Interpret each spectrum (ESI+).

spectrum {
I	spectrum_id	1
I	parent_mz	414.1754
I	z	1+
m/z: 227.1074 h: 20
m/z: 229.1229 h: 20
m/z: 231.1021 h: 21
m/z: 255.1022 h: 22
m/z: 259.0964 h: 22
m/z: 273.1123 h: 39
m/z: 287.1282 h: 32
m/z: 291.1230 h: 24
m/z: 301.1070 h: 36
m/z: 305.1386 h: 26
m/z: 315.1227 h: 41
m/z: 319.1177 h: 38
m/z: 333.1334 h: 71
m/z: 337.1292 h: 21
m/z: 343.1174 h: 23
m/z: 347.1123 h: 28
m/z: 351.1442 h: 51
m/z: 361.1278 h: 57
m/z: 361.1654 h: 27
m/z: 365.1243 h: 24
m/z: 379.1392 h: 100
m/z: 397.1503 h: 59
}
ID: C19H28NO9+; most likely C19H24O9 as [M+NH4]+. No structure assigned. (p = 0.98). Retention 280 s.
Peaks:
- 397.1503 C19H25O9+ loss of NH3
- 379.1392 C19H23O8+ loss of H2O + NH3
- 365.1243 C18H21O8+ loss of CH7NO
- 361.1278 C19H21O7+ loss of 2 H2O + NH3
- 351.1442 C18H23O7+ loss of CH5NO2
- 347.1123 C18H19O7+ loss of CH9NO2
- 343.1174 C19H19O6+ loss of H9NO3
- 337.1292 C17H21O7+ loss of C2H7NO2
- 333.1334 C18H21O6+ loss of CH7NO3
- 319.1177 C17H19O6+ loss of C2H9NO3
- 315.1227 C18H19O5+ loss of CH9NO4
- 305.1386 C17H21O5+
- 301.1070 C17H17O5+
- 291.1230 C16H19O5+
- 287.1282 C17H19O4+
- 273.1123 C16H17O4+
- 255.1022 C16H15O3+
- 231.1021 C14H15O3+
- 229.1229 C15H17O2+
- 227.1074 C15H15O2+

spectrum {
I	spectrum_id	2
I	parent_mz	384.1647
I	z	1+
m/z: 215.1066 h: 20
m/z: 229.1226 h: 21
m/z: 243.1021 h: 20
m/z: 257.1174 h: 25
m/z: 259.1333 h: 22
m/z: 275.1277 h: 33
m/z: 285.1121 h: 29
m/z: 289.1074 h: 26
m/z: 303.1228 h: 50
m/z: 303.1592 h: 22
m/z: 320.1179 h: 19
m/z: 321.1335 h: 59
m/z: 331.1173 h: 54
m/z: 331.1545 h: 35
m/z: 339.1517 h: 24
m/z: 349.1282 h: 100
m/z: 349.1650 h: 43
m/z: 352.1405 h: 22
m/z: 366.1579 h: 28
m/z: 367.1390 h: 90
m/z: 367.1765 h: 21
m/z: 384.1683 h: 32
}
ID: C18H26NO8+; most likely C18H22O8 as [M+NH4]+. No structure assigned. (p = 0.97). Retention 281 s.
Peaks:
- 384.1683 C18H26NO8+ precursor
- 367.1390 C18H23O8+ loss of NH3
- 349.1282 C18H21O7+ loss of H2O + NH3
- 331.1173 C18H19O6+ loss of 2 H2O + NH3
- 321.1335 C17H21O6+ loss of CH5NO2
- 303.1228 C17H19O5+ loss of CH7NO3
- 289.1074 C16H17O5+ loss of C2H9NO3
- 285.1121 C17H17O4+ loss of CH9NO4
- 275.1277 C16H19O4+
- 259.1333 C16H19O3+
- 257.1174 C16H17O3+
- 243.1021 C15H15O3+
- 229.1226 C15H17O2+
- 215.1066 C14H15O2+

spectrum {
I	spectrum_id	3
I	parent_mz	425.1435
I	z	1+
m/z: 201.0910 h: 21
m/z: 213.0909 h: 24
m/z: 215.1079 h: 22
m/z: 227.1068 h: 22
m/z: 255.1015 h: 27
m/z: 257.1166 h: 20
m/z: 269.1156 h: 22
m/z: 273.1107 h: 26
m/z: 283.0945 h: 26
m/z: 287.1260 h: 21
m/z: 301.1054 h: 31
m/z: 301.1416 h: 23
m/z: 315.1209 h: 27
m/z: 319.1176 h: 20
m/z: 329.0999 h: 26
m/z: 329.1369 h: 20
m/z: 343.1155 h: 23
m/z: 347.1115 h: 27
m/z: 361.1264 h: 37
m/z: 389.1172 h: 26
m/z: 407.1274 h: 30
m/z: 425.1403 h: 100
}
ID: Unknown. Retention 281 s.

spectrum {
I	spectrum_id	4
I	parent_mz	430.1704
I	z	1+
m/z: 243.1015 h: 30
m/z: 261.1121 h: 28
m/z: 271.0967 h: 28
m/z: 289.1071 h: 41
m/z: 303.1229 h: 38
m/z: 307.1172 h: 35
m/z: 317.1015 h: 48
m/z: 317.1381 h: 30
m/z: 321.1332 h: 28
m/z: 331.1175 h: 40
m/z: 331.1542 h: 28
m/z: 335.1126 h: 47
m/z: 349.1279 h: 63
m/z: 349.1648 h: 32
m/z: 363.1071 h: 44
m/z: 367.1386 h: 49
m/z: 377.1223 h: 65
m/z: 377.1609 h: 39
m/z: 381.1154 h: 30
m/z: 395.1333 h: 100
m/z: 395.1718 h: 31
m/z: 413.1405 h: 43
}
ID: C19H28NO10+; most likely C19H24O10 as [M+NH4]+. No structure assigned. (p = 0.98). Retention 283 s.
Peaks:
- 395.1333 C19H23O9+ loss of H2O + NH3
- 377.1223 C19H21O8+ loss of 2 H2O + NH3
- 367.1386 C18H23O8+ loss of CH5NO2
- 363.1071 C18H19O8+ loss of CH9NO2
- 349.1279 C18H21O7+ loss of CH7NO3
- 335.1126 C17H19O7+ loss of C2H9NO3
- 331.1175 C18H19O6+ loss of CH9NO4
- 321.1332 C17H21O6+
- 317.1381 C18H21O5+
- 317.1015 C17H17O6+
- 307.1172 C16H19O6+
- 303.1229 C17H19O5+
- 289.1071 C16H17O5+
- 271.0967 C16H15O4+
- 261.1121 C15H17O4+

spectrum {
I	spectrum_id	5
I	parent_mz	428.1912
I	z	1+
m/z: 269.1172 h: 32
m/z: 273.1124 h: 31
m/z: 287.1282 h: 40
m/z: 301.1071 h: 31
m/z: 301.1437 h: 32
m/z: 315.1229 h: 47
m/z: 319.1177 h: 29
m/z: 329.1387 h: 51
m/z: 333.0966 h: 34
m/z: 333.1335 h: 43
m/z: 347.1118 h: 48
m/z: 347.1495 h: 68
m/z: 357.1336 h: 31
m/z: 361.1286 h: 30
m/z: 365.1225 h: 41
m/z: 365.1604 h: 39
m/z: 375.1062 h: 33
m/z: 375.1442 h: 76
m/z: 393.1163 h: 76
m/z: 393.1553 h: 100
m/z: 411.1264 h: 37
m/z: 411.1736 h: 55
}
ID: C20H30NO9+; most likely C20H26O9 as [M+NH4]+. No structure assigned. (p = 0.99). Retention 283 s.
Peaks:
- 393.1553 C20H25O8+ loss of H2O + NH3
- 375.1442 C20H23O7+ loss of 2 H2O + NH3
- 365.1604 C19H25O7+ loss of CH5NO2
- 365.1225 C18H21O8+ loss of C2H9NO
- 361.1286 C19H21O7+ loss of CH9NO2
- 357.1336 C20H21O6+ loss of H9NO3
- 347.1495 C19H23O6+ loss of CH7NO3
- 347.1118 C18H19O7+ loss of C2H11NO2
- 333.1335 C18H21O6+ loss of C2H9NO3
- 333.0966 C17H17O7+ loss of C3H13NO2
- 329.1387 C19H21O5+ loss of CH9NO4
- 319.1177 C17H19O6+
- 315.1229 C18H19O5+
- 301.1437 C18H21O4+
- 301.1071 C17H17O5+
- 287.1282 C17H19O4+
- 269.1172 C17H17O3+

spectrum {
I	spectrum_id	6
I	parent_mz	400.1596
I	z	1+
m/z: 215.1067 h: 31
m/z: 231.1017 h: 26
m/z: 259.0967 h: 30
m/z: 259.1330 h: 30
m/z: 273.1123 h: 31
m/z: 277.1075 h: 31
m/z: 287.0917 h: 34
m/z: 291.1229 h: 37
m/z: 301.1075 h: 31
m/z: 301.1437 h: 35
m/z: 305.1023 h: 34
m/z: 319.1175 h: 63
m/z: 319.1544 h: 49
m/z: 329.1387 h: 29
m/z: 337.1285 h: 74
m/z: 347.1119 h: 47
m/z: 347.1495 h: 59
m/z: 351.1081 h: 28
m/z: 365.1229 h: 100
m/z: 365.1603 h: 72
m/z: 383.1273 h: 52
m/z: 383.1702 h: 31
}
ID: C18H26NO9+; most likely C18H22O9 as [M+NH4]+. No structure assigned. (p = 0.99). Retention 283 s.
Peaks:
- 365.1229 C18H21O8+ loss of H2O + NH3
- 351.1081 C17H19O8+ loss of CH7NO
- 347.1119 C18H19O7+ loss of 2 H2O + NH3
- 337.1285 C17H21O7+ loss of CH5NO2
- 319.1175 C17H19O6+ loss of CH7NO3
- 305.1023 C16H17O6+ loss of C2H9NO3
- 301.1075 C17H17O5+ loss of CH9NO4
- 291.1229 C16H19O5+
- 287.0917 C16H15O5+
- 277.1075 C15H17O5+
- 273.1123 C16H17O4+
- 259.1330 C16H19O3+
- 259.0967 C15H15O4+
- 231.1017 C14H15O3+
- 215.1067 C14H15O2+

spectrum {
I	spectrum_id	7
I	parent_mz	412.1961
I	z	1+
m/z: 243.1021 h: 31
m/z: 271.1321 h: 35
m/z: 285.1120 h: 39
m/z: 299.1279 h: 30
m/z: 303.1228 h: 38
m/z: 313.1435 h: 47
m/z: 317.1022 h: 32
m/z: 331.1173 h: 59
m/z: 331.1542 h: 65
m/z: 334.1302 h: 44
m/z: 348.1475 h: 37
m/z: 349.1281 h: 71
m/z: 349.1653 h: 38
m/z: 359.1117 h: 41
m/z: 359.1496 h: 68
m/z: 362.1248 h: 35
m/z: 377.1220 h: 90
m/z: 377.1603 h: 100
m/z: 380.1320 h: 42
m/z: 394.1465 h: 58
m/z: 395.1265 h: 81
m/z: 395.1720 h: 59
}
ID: C20H30NO8+; most likely C20H26O8 as [M+NH4]+. No structure assigned. (p = 0.96). Retention 285 s.
Peaks:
- 377.1603 C20H25O7+ loss of H2O + NH3
- 359.1496 C20H23O6+ loss of 2 H2O + NH3
- 349.1653 C19H25O6+ loss of CH5NO2
- 349.1281 C18H21O7+ loss of C2H9NO
- 331.1542 C19H23O5+ loss of CH7NO3
- 331.1173 C18H19O6+ loss of C2H11NO2
- 317.1022 C17H17O6+ loss of C3H13NO2
- 313.1435 C19H21O4+ loss of CH9NO4
- 303.1228 C17H19O5+
- 299.1279 C18H19O4+
- 285.1120 C17H17O4+
- 271.1321 C17H19O3+

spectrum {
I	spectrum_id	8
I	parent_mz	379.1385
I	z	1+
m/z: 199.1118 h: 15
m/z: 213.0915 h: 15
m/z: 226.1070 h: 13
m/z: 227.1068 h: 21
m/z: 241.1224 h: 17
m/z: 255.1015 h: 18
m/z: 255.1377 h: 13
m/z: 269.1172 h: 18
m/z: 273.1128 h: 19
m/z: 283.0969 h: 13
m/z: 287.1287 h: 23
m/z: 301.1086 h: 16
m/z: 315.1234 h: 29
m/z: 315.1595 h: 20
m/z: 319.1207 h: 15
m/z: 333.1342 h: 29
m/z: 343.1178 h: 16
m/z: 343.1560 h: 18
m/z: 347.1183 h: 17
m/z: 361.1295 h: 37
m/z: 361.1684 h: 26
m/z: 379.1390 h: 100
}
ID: Composition C19H23O8+; not identified further. (p = 0.98). Retention 286 s.
Peaks:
- 379.1390 C19H23O8+ precursor
- 361.1295 C19H21O7+ loss of H2O
- 343.1178 C19H19O6+ loss of 2 H2O
- 333.1342 C18H21O6+ loss of CH2O2
- 315.1234 C18H19O5+ loss of CH2O2 + H2O
- 287.1287 C17H19O4+ loss of C2H4O4
- 283.0969 C17H15O4+ loss of C2H8O4
- 273.1128 C16H17O4+
- 269.1172 C17H17O3+
- 255.1377 C17H19O2+
- 255.1015 C16H15O3+
- 241.1224 C16H17O2+
- 227.1068 C15H15O2+
- 213.0915 C14H13O2+
- 199.1118 C14H15O+

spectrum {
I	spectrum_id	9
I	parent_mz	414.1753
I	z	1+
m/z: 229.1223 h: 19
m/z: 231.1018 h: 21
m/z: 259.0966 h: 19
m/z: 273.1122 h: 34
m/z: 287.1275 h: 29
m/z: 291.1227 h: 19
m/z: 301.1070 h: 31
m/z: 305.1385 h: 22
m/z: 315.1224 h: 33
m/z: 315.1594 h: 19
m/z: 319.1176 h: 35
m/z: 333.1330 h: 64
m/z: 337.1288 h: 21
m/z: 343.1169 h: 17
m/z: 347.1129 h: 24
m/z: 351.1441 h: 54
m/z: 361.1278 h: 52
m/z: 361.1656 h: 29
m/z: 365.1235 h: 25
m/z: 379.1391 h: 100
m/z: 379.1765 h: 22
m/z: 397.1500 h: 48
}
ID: C19H28NO9+; most likely C19H24O9 as [M+NH4]+. No structure assigned. (p = 0.97). Retention 287 s.
Peaks:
- 397.1500 C19H25O9+ loss of NH3
- 379.1391 C19H23O8+ loss of H2O + NH3
- 365.1235 C18H21O8+ loss of CH7NO
- 361.1278 C19H21O7+ loss of 2 H2O + NH3
- 351.1441 C18H23O7+ loss of CH5NO2
- 347.1129 C18H19O7+ loss of CH9NO2
- 343.1169 C19H19O6+ loss of H9NO3
- 337.1288 C17H21O7+ loss of C2H7NO2
- 333.1330 C18H21O6+ loss of CH7NO3
- 319.1176 C17H19O6+ loss of C2H9NO3
- 315.1224 C18H19O5+ loss of CH9NO4
- 305.1385 C17H21O5+
- 301.1070 C17H17O5+
- 291.1227 C16H19O5+
- 287.1275 C17H19O4+
- 273.1122 C16H17O4+
- 231.1018 C14H15O3+
- 229.1223 C15H17O2+

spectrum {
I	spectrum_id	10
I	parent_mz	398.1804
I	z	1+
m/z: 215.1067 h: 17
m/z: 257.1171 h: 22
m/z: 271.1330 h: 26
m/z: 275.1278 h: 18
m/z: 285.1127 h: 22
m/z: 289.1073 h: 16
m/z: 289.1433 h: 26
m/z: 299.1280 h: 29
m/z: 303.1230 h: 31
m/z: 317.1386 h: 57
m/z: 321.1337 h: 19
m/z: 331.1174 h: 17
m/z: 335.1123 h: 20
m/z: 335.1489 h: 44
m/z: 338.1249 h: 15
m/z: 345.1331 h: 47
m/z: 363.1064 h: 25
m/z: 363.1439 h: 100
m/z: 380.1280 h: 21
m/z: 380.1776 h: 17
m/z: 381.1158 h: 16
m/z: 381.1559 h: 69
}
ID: C19H28NO8+; most likely C19H24O8 as [M+NH4]+. No structure assigned. (p = 0.98). Retention 287 s.
Peaks:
- 363.1439 C19H23O7+ loss of H2O + NH3
- 345.1331 C19H21O6+ loss of 2 H2O + NH3
- 335.1489 C18H23O6+ loss of CH5NO2
- 335.1123 C17H19O7+ loss of C2H9NO
- 331.1174 C18H19O6+ loss of CH9NO2
- 321.1337 C17H21O6+ loss of C2H7NO2
- 317.1386 C18H21O5+ loss of CH7NO3
- 303.1230 C17H19O5+ loss of C2H9NO3
- 299.1280 C18H19O4+ loss of CH9NO4
- 289.1433 C17H21O4+
- 289.1073 C16H17O5+
- 285.1127 C17H17O4+
- 275.1278 C16H19O4+
- 271.1330 C17H19O3+
- 257.1171 C16H17O3+
- 215.1067 C14H15O2+

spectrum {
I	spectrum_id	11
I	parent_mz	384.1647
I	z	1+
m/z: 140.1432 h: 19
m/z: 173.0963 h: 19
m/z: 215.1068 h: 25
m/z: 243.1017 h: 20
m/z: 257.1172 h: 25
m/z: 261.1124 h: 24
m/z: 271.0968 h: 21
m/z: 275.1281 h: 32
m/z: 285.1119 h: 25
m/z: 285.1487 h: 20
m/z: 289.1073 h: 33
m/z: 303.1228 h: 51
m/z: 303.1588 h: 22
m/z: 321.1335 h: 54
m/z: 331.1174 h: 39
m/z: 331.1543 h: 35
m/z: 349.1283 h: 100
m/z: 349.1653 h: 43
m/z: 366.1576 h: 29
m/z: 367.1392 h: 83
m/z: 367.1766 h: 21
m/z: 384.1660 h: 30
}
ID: Composition C18H26NO8+; not identified further. (p = 1.00). Retention 287 s.
Peaks:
- 384.1660 C18H26NO8+ precursor
- 367.1392 C18H23O8+ loss of NH3
- 349.1283 C18H21O7+ loss of H2O + NH3
- 331.1174 C18H19O6+ loss of 2 H2O + NH3
- 321.1335 C17H21O6+ loss of CH5NO2
- 303.1228 C17H19O5+ loss of CH7NO3
- 289.1073 C16H17O5+ loss of C2H9NO3
- 285.1119 C17H17O4+ loss of CH9NO4
- 275.1281 C16H19O4+
- 271.0968 C16H15O4+
- 261.1124 C15H17O4+
- 257.1172 C16H17O3+
- 243.1017 C15H15O3+
- 215.1068 C14H15O2+
- 173.0963 C12H13O+

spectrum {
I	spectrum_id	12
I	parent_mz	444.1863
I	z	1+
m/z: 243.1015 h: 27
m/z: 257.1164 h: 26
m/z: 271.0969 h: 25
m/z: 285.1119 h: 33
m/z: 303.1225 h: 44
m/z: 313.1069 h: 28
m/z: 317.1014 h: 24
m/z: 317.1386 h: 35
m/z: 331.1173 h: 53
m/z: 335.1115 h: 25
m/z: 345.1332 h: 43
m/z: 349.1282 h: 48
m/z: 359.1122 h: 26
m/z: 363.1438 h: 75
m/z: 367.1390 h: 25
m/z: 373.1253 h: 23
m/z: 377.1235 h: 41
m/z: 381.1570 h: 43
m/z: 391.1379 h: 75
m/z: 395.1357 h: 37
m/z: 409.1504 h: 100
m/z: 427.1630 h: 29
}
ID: C20H30NO10+; most likely C20H26O10 as [M+NH4]+. No structure assigned. (p = 0.98). Retention 288 s.
Peaks:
- 409.1504 C20H25O9+ loss of H2O + NH3
- 391.1379 C20H23O8+ loss of 2 H2O + NH3
- 377.1235 C19H21O8+ loss of CH9NO2
- 367.1390 C18H23O8+ loss of C2H7NO2
- 363.1438 C19H23O7+ loss of CH7NO3
- 359.1122 C19H19O7+ loss of CH11NO3
- 349.1282 C18H21O7+ loss of C2H9NO3
- 345.1332 C19H21O6+ loss of CH9NO4
- 335.1115 C17H19O7+
- 331.1173 C18H19O6+
- 317.1386 C18H21O5+
- 317.1014 C17H17O6+
- 313.1069 C18H17O5+
- 303.1225 C17H19O5+
- 285.1119 C17H17O4+
- 243.1015 C15H15O3+

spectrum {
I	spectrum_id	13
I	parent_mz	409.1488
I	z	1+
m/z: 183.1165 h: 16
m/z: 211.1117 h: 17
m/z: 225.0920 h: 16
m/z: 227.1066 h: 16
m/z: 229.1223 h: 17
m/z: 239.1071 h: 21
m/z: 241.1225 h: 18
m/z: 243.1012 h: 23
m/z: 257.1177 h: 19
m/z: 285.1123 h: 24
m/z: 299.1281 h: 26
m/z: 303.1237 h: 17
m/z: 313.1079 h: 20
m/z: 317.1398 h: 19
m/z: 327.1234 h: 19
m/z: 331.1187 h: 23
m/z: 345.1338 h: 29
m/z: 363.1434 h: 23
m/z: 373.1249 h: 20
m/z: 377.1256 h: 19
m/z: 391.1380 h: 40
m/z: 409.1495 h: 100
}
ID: Composition C20H25O9+; not identified further. (p = 1.00). Retention 289 s.
Peaks:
- 409.1495 C20H25O9+ precursor
- 391.1380 C20H23O8+ loss of H2O
- 363.1434 C19H23O7+ loss of CH2O2
- 345.1338 C19H21O6+ loss of CH2O2 + H2O
- 331.1187 C18H19O6+ loss of C2H6O3
- 327.1234 C19H19O5+ loss of CH6O4
- 313.1079 C18H17O5+ loss of C2H8O4
- 303.1237 C17H19O5+
- 299.1281 C18H19O4+
- 285.1123 C17H17O4+
- 257.1177 C16H17O3+
- 243.1012 C15H15O3+
- 241.1225 C16H17O2+
- 239.1071 C16H15O2+
- 229.1223 C15H17O2+
- 227.1066 C15H15O2+
- 211.1117 C15H15O+
- 183.1165 C14H15+

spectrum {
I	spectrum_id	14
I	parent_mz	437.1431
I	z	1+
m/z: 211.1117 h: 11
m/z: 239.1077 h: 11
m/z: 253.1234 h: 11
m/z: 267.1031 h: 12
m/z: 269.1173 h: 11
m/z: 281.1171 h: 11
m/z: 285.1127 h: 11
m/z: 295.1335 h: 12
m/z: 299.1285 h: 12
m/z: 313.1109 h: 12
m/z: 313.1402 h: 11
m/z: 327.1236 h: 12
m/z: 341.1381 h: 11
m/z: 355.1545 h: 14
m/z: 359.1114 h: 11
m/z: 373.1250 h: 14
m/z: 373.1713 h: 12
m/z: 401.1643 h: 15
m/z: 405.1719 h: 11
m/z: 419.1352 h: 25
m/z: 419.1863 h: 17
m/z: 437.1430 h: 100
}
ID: Composition C21H25O10+; not identified further. May be an in-source fragment. (p = 0.90). Retention 289 s.
Peaks:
- 437.1430 C21H25O10+ precursor
- 419.1352 C21H23O9+ loss of H2O
- 359.1114 C19H19O7+ loss of C2H6O3
- 341.1381 C20H21O5+ loss of CH4O5
- 327.1236 C19H19O5+
- 299.1285 C18H19O4+
- 295.1335 C19H19O3+
- 285.1127 C17H17O4+
- 281.1171 C18H17O3+
- 269.1173 C17H17O3+
- 211.1117 C15H15O+

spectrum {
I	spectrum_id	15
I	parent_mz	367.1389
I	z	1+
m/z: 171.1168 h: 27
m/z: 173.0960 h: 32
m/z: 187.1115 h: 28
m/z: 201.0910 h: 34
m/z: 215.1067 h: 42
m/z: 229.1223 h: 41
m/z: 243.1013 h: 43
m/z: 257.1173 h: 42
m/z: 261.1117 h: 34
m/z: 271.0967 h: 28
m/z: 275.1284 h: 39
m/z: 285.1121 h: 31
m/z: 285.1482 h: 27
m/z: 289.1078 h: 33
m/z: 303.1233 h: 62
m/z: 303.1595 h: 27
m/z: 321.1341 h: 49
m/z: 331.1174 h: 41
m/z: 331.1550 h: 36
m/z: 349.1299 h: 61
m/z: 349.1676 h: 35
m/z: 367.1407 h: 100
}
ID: C18H23O8+; most likely C18H22O8 as [M+H]+. No structure assigned. (p = 0.95). Retention 290 s.
Peaks:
- 367.1407 C18H23O8+ precursor
- 331.1174 C18H19O6+ loss of 2 H2O
- 321.1341 C17H21O6+ loss of CH2O2
- 303.1233 C17H19O5+ loss of CH2O2 + H2O
- 289.1078 C16H17O5+ loss of C2H6O3
- 285.1121 C17H17O4+ loss of CH6O4
- 275.1284 C16H19O4+ loss of C2H4O4
- 271.0967 C16H15O4+ loss of C2H8O4
- 261.1117 C15H17O4+
- 257.1173 C16H17O3+
- 243.1013 C15H15O3+
- 229.1223 C15H17O2+
- 215.1067 C14H15O2+
- 201.0910 C13H13O2+
- 187.1115 C13H15O+
- 173.0960 C12H13O+
- 171.1168 C13H15+

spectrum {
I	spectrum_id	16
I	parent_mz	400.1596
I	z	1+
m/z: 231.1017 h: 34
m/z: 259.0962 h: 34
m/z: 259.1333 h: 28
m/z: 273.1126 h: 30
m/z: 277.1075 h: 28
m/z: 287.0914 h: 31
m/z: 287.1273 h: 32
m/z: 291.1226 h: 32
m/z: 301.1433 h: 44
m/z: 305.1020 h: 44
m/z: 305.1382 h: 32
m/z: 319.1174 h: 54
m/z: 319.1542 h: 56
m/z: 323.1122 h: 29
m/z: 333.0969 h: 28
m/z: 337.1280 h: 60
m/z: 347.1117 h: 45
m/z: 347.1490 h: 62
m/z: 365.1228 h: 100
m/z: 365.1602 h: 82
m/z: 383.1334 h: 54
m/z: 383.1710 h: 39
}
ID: C18H26NO9+; most likely C18H22O9 as [M+NH4]+. No structure assigned. (p = 0.99). Retention 290 s.
Peaks:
- 383.1334 C18H23O9+ loss of NH3
- 365.1228 C18H21O8+ loss of H2O + NH3
- 347.1117 C18H19O7+ loss of 2 H2O + NH3
- 337.1280 C17H21O7+ loss of CH5NO2
- 333.0969 C17H17O7+ loss of CH9NO2
- 323.1122 C16H19O7+ loss of C2H7NO2
- 319.1174 C17H19O6+ loss of CH7NO3
- 305.1382 C17H21O5+ loss of CH5NO4
- 305.1020 C16H17O6+ loss of C2H9NO3
- 291.1226 C16H19O5+
- 287.1273 C17H19O4+
- 287.0914 C16H15O5+
- 277.1075 C15H17O5+
- 273.1126 C16H17O4+
- 259.1333 C16H19O3+
- 259.0962 C15H15O4+
- 231.1017 C14H15O3+

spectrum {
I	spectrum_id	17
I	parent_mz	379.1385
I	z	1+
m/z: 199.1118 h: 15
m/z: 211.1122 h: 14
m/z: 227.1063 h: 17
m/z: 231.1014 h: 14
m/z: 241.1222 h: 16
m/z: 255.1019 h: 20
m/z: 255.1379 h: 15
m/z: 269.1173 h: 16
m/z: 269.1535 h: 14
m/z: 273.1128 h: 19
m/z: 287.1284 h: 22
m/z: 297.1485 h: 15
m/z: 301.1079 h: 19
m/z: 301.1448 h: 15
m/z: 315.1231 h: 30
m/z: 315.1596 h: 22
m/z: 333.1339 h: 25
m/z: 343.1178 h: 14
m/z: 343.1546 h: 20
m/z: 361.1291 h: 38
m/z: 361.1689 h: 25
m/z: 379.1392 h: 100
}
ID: Composition C19H23O8+; not identified further. (p = 0.98). Retention 291 s.
Peaks:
- 379.1392 C19H23O8+ precursor
- 361.1291 C19H21O7+ loss of H2O
- 343.1178 C19H19O6+ loss of 2 H2O
- 333.1339 C18H21O6+ loss of CH2O2
- 315.1231 C18H19O5+ loss of CH2O2 + H2O
- 301.1079 C17H17O5+ loss of C2H6O3
- 287.1284 C17H19O4+ loss of C2H4O4
- 273.1128 C16H17O4+
- 269.1173 C17H17O3+
- 255.1379 C17H19O2+
- 255.1019 C16H15O3+
- 241.1222 C16H17O2+
- 231.1014 C14H15O3+
- 227.1063 C15H15O2+
- 211.1122 C15H15O+
- 199.1118 C14H15O+

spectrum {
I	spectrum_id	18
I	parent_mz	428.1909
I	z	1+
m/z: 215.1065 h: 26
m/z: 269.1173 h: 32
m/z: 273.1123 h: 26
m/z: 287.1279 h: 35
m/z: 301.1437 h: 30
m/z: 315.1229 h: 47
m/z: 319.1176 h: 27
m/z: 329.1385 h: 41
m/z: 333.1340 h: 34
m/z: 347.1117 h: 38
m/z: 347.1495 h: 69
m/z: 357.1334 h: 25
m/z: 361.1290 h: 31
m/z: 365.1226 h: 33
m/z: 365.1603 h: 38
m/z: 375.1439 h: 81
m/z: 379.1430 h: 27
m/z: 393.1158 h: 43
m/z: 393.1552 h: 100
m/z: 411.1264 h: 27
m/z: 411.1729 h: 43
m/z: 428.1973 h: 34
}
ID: C20H30NO9+; most likely C20H26O9 as [M+NH4]+. No structure assigned. (p = 0.97). Retention 291 s.
Peaks:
- 393.1552 C20H25O8+ loss of H2O + NH3
- 375.1439 C20H23O7+ loss of 2 H2O + NH3
- 365.1603 C19H25O7+ loss of CH5NO2
- 365.1226 C18H21O8+ loss of C2H9NO
- 361.1290 C19H21O7+ loss of CH9NO2
- 357.1334 C20H21O6+ loss of H9NO3
- 347.1495 C19H23O6+ loss of CH7NO3
- 347.1117 C18H19O7+ loss of C2H11NO2
- 333.1340 C18H21O6+ loss of C2H9NO3
- 329.1385 C19H21O5+ loss of CH9NO4
- 319.1176 C17H19O6+
- 315.1229 C18H19O5+
- 301.1437 C18H21O4+
- 287.1279 C17H19O4+
- 269.1173 C17H17O3+
- 215.1065 C14H15O2+

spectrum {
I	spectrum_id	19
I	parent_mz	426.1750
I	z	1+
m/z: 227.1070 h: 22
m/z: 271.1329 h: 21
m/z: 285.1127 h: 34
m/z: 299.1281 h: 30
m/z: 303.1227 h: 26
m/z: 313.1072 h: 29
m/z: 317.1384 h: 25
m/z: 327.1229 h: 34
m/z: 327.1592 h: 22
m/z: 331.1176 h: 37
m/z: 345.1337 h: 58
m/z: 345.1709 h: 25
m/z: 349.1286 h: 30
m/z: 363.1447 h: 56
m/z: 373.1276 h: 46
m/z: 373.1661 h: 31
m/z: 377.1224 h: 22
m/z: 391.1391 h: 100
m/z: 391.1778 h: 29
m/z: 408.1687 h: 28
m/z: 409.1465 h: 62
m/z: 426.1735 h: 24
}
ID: C20H28NO9+; most likely C20H24O9 as [M+NH4]+. No structure assigned. (p = 0.97). Retention 292 s.
Peaks:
- 426.1735 C20H28NO9+ precursor
- 391.1391 C20H23O8+ loss of H2O + NH3
- 377.1224 C19H21O8+ loss of CH7NO
- 373.1276 C20H21O7+ loss of 2 H2O + NH3
- 363.1447 C19H23O7+ loss of CH5NO2
- 349.1286 C18H21O7+ loss of C2H7NO2
- 345.1337 C19H21O6+ loss of CH7NO3
- 331.1176 C18H19O6+ loss of C2H9NO3
- 327.1229 C19H19O5+ loss of CH9NO4
- 317.1384 C18H21O5+
- 313.1072 C18H17O5+
- 303.1227 C17H19O5+
- 299.1281 C18H19O4+
- 285.1127 C17H17O4+
- 271.1329 C17H19O3+
- 227.1070 C15H15O2+

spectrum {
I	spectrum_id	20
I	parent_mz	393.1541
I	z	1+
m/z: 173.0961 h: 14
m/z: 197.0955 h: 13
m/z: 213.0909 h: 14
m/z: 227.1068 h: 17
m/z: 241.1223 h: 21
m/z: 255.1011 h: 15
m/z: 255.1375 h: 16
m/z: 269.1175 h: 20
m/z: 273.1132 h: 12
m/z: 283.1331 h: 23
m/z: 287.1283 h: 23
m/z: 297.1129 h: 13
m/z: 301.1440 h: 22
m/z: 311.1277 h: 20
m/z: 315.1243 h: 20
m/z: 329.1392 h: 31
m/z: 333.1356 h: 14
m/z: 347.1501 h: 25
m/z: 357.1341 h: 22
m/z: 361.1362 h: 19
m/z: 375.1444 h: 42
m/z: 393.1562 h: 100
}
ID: Composition C20H25O8+; not identified further. (p = 1.00). Retention 292 s.
Peaks:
- 393.1562 C20H25O8+ precursor
- 375.1444 C20H23O7+ loss of H2O
- 357.1341 C20H21O6+ loss of 2 H2O
- 347.1501 C19H23O6+ loss of CH2O2
- 329.1392 C19H21O5+ loss of CH2O2 + H2O
- 311.1277 C19H19O4+ loss of CH6O4
- 301.1440 C18H21O4+ loss of C2H4O4
- 297.1129 C18H17O4+ loss of C2H8O4
- 287.1283 C17H19O4+
- 283.1331 C18H19O3+
- 269.1175 C17H17O3+
- 255.1375 C17H19O2+
- 255.1011 C16H15O3+
- 241.1223 C16H17O2+
- 227.1068 C15H15O2+
- 213.0909 C14H13O2+
- 197.0955 C14H13O+
- 173.0961 C12H13O+

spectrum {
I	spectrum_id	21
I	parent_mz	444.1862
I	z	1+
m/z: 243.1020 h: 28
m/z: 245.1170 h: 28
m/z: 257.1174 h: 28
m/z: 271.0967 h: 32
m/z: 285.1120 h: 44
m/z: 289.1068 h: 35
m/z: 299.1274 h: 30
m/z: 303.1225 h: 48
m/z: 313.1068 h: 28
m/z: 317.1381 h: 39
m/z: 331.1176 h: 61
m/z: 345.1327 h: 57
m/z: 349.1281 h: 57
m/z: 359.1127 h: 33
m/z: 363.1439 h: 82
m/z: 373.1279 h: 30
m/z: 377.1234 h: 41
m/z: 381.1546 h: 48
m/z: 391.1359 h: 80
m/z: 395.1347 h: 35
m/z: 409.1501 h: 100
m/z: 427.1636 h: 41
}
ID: C20H30NO10+; most likely C20H26O10 as [M+NH4]+. No structure assigned. (p = 0.98). Retention 294 s.
Peaks:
- 409.1501 C20H25O9+ loss of H2O + NH3
- 395.1347 C19H23O9+ loss of CH7NO
- 381.1546 C19H25O8+ loss of CH5NO2
- 377.1234 C19H21O8+ loss of CH9NO2
- 373.1279 C20H21O7+ loss of H9NO3
- 363.1439 C19H23O7+ loss of CH7NO3
- 359.1127 C19H19O7+ loss of CH11NO3
- 349.1281 C18H21O7+ loss of C2H9NO3
- 345.1327 C19H21O6+ loss of CH9NO4
- 331.1176 C18H19O6+
- 317.1381 C18H21O5+
- 313.1068 C18H17O5+
- 303.1225 C17H19O5+
- 299.1274 C18H19O4+
- 285.1120 C17H17O4+
- 245.1170 C15H17O3+
- 243.1020 C15H15O3+

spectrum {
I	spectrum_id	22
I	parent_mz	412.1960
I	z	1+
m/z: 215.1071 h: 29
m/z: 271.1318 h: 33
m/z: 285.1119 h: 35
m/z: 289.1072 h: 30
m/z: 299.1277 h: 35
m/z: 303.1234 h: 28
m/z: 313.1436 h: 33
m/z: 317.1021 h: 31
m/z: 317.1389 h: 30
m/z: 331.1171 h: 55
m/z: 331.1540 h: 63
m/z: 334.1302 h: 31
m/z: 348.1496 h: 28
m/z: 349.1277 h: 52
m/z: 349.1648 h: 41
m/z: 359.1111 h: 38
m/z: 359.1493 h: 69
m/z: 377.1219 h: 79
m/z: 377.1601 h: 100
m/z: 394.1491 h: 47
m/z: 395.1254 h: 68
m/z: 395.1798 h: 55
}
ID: C20H30NO8+; most likely C20H26O8 as [M+NH4]+. No structure assigned. (p = 0.95). Retention 298 s.
Peaks:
- 377.1601 C20H25O7+ loss of H2O + NH3
- 359.1493 C20H23O6+ loss of 2 H2O + NH3
- 349.1648 C19H25O6+ loss of CH5NO2
- 349.1277 C18H21O7+ loss of C2H9NO
- 331.1540 C19H23O5+ loss of CH7NO3
- 331.1171 C18H19O6+ loss of C2H11NO2
- 317.1389 C18H21O5+ loss of C2H9NO3
- 317.1021 C17H17O6+ loss of C3H13NO2
- 313.1436 C19H21O4+ loss of CH9NO4
- 303.1234 C17H19O5+
- 299.1277 C18H19O4+
- 285.1119 C17H17O4+
- 215.1071 C14H15O2+

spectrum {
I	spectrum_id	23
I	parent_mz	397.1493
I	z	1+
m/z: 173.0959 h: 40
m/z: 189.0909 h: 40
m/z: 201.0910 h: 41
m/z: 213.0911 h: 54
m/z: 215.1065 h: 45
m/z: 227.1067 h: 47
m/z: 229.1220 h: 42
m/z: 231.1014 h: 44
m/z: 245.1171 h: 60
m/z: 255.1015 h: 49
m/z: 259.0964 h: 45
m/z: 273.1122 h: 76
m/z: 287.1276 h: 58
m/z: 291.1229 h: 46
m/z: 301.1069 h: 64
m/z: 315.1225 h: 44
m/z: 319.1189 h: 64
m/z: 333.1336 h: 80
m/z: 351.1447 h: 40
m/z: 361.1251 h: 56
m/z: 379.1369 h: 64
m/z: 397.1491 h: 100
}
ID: C19H25O9+; most likely C19H24O9 as [M+H]+. No structure assigned. (p = 0.95). Retention 298 s.
Peaks:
- 397.1491 C19H25O9+ precursor
- 351.1447 C18H23O7+ loss of CH2O2
- 333.1336 C18H21O6+ loss of CH2O2 + H2O
- 315.1225 C18H19O5+ loss of CH6O4
- 301.1069 C17H17O5+ loss of C2H8O4
- 291.1229 C16H19O5+
- 287.1276 C17H19O4+
- 273.1122 C16H17O4+
- 259.0964 C15H15O4+
- 255.1015 C16H15O3+
- 245.1171 C15H17O3+
- 231.1014 C14H15O3+
- 229.1220 C15H17O2+
- 227.1067 C15H15O2+
- 215.1065 C14H15O2+
- 213.0911 C14H13O2+
- 201.0910 C13H13O2+
- 189.0909 C12H13O2+
- 173.0959 C12H13O+

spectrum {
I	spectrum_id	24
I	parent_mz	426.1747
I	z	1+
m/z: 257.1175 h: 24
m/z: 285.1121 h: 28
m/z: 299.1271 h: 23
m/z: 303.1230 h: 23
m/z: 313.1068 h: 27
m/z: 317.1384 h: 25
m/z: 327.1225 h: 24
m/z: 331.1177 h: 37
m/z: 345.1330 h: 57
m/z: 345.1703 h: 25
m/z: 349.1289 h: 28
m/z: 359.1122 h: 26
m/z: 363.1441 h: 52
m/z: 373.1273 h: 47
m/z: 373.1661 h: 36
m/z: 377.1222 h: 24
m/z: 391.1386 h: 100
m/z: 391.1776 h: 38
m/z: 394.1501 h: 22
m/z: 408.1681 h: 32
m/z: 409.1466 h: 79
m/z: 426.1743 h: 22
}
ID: Composition C20H28NO9+; not identified further. (p = 1.00). Retention 299 s.
Peaks:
- 426.1743 C20H28NO9+ precursor
- 394.1501 C19H24NO8+ loss of CH4O
- 391.1386 C20H23O8+ loss of H2O + NH3
- 377.1222 C19H21O8+ loss of CH7NO
- 373.1273 C20H21O7+ loss of 2 H2O + NH3
- 363.1441 C19H23O7+ loss of CH5NO2
- 359.1122 C19H19O7+ loss of CH9NO2
- 349.1289 C18H21O7+ loss of C2H7NO2
- 345.1330 C19H21O6+ loss of CH7NO3
- 331.1177 C18H19O6+ loss of C2H9NO3
- 327.1225 C19H19O5+ loss of CH9NO4
- 317.1384 C18H21O5+
- 313.1068 C18H17O5+
- 303.1230 C17H19O5+
- 299.1271 C18H19O4+
- 285.1121 C17H17O4+
- 257.1175 C16H17O3+

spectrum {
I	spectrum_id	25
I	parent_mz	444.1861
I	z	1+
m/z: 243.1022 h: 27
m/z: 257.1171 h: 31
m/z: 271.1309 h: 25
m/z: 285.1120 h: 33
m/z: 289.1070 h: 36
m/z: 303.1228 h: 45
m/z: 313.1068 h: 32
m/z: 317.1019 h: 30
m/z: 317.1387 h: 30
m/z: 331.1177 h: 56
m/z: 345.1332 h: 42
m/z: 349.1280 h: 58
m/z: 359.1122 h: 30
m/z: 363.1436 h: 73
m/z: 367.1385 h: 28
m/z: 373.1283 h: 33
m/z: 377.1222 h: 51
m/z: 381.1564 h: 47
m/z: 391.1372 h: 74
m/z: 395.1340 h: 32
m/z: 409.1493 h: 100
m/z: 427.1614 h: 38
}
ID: C20H30NO10+; most likely C20H26O10 as [M+NH4]+. No structure assigned. (p = 0.98). Retention 300 s.
Peaks:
- 427.1614 C20H27O10+ loss of NH3
- 409.1493 C20H25O9+ loss of H2O + NH3
- 395.1340 C19H23O9+ loss of CH7NO
- 391.1372 C20H23O8+ loss of 2 H2O + NH3
- 377.1222 C19H21O8+ loss of CH9NO2
- 373.1283 C20H21O7+ loss of H9NO3
- 367.1385 C18H23O8+ loss of C2H7NO2
- 363.1436 C19H23O7+ loss of CH7NO3
- 359.1122 C19H19O7+ loss of CH11NO3
- 349.1280 C18H21O7+ loss of C2H9NO3
- 345.1332 C19H21O6+ loss of CH9NO4
- 331.1177 C18H19O6+
- 317.1387 C18H21O5+
- 317.1019 C17H17O6+
- 313.1068 C18H17O5+
- 303.1228 C17H19O5+
- 285.1120 C17H17O4+
- 243.1022 C15H15O3+

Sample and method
Source given for the study: environmental samples
Mass spectrometer: Q Exactive
Material: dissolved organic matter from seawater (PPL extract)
Extract: solid phase extraction (PPL), methanol
Method: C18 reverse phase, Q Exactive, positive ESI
Dataset: Lab ETNP 2017 and 2018
Tags: DOM, marine metabolomes
